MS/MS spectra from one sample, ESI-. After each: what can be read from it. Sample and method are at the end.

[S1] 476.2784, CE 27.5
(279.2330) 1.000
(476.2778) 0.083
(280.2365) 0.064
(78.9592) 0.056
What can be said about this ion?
lysophosphatidylethanolamine; LPE 18:2; C23H44NO7P; [M-H]-. The chain is known only by its carbons and double bonds.
Fragment ions: m/z 476.2778 C23H43NO7P- precursor; m/z 279.2330 C18H31O2- loss of C5H12NO5P; m/z 78.9592 O3P-

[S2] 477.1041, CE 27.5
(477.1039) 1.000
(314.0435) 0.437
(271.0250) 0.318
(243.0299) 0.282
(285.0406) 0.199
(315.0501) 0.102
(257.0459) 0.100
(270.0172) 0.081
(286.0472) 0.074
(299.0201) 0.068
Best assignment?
Level 2: Isorhamnetin-3-O-glucoside | C22H22O12 | [M-H]- | COc1cc(-c2oc3cc(O)cc(O)c3c(=O)c2OC2OC(CO)C(O)C(O)C2O)ccc1O No standard was run, so an isomer is possible.
Fragment ions: m/z 477.1039 C22H21O12- precursor; m/z 314.0435 C16H10O7-•; m/z 285.0406 C15H9O6- loss of C7H12O6; m/z 257.0459 C14H9O5-; m/z 243.0299 C13H7O5-

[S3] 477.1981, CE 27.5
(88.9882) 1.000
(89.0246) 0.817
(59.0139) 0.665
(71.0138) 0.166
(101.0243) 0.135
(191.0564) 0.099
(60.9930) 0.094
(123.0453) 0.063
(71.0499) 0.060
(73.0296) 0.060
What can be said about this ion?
The ion is C21H33O12-. Confidence 0.95.
Fragment ions: m/z 191.0564 C7H11O6-; m/z 123.0453 C7H7O2-; m/z 101.0243 C4H5O3-; m/z 89.0246 C3H5O3-; m/z 88.9882 C2HO4-; m/z 73.0296 C3H5O2-; m/z 71.0499 C4H7O-; m/z 71.0138 C3H3O2-; m/z 60.9930 CHO3-; m/z 59.0139 C2H3O2-

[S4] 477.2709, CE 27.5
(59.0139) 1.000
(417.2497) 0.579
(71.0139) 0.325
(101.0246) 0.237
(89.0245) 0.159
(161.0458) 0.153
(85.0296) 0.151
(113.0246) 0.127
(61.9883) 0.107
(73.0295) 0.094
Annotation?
Level 3: related to the [M+CH3COO]- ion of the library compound, CC(O)C=CC1C(C)C(OC2OC(CO)C(O)C(O)C2O)C(O)CC1(C)C, with +C2H4 (+28.0313 Da). (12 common, 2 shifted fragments) So [M+CH3COO]- of C21H38O8. The link is tentative.
Fragment ions: m/z 417.2497 C21H37O8- loss of C2H4O2; m/z 161.0458 C6H9O5-; m/z 113.0246 C5H5O3-; m/z 101.0246 C4H5O3-; m/z 89.0245 C3H5O3-; m/z 85.0296 C4H5O2-; m/z 73.0295 C3H5O2-; m/z 71.0139 C3H3O2-; m/z 59.0139 C2H3O2-

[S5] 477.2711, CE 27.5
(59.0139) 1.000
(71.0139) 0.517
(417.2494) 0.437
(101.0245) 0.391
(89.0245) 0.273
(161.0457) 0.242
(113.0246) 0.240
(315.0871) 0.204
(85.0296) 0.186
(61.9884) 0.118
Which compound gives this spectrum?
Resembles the [M+CH3COO]- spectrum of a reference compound (CC(O)C=CC1C(C)C(OC2OC(CO)C(O)C(O)C2O)C(O)CC1(C)C, m/z 449.2392); the precursor differs by +C2H4. (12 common, 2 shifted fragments) That gives C21H38O8 ([M+CH3COO]-). The scaffold is a hypothesis.
Fragment ions: m/z 417.2494 C21H37O8- loss of C2H4O2; m/z 161.0457 C6H9O5-; m/z 113.0246 C5H5O3-; m/z 101.0245 C4H5O3-; m/z 89.0245 C3H5O3-; m/z 85.0296 C4H5O2-; m/z 71.0139 C3H3O2-; m/z 59.0139 C2H3O2-

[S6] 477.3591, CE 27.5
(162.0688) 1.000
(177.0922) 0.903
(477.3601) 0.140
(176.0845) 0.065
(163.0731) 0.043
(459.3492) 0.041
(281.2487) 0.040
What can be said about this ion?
The ion is C29H49O5-. Confidence 0.99.
Fragment ions: m/z 477.3601 C29H49O5- precursor; m/z 459.3492 C29H47O4- loss of H2O; m/z 281.2487 C18H33O2- loss of C11H16O3; m/z 177.0922 C11H13O2-; m/z 162.0688 C10H10O2-•

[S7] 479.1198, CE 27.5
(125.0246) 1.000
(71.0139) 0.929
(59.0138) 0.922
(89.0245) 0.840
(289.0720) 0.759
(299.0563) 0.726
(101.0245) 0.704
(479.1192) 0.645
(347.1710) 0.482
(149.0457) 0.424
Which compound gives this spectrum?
Likely formula C22H24O12 ([M-H]-, ion C22H23O12-). Confidence 0.70.
Fragment ions: m/z 479.1192 C22H23O12- precursor; m/z 299.0563 C16H11O6- loss of C6H12O6; m/z 289.0720 C15H13O6- loss of C7H10O6; m/z 149.0457 C5H9O5-; m/z 125.0246 C6H5O3-; m/z 101.0245 C4H5O3-; m/z 89.0245 C3H5O3-; m/z 71.0139 C3H3O2-; m/z 59.0138 C2H3O2-

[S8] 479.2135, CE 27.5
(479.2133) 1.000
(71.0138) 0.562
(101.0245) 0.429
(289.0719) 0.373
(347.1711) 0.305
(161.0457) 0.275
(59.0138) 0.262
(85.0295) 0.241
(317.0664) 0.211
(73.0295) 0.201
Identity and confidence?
The ion is C21H35O12-. Confidence 1.00.
Fragment ions: m/z 479.2133 C21H35O12- precursor; m/z 347.1711 C16H27O8- loss of C5H8O4; m/z 161.0457 C6H9O5-; m/z 101.0245 C4H5O3-; m/z 85.0295 C4H5O2-; m/z 73.0295 C3H5O2-; m/z 71.0138 C3H3O2-; m/z 59.0138 C2H3O2-

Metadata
Source given for the study: Ilex latifolia
Mass spectrometer: Q Exactive
Data set: Reference metabolome of Ilex latifolia, several tissues, redundant spectra removed
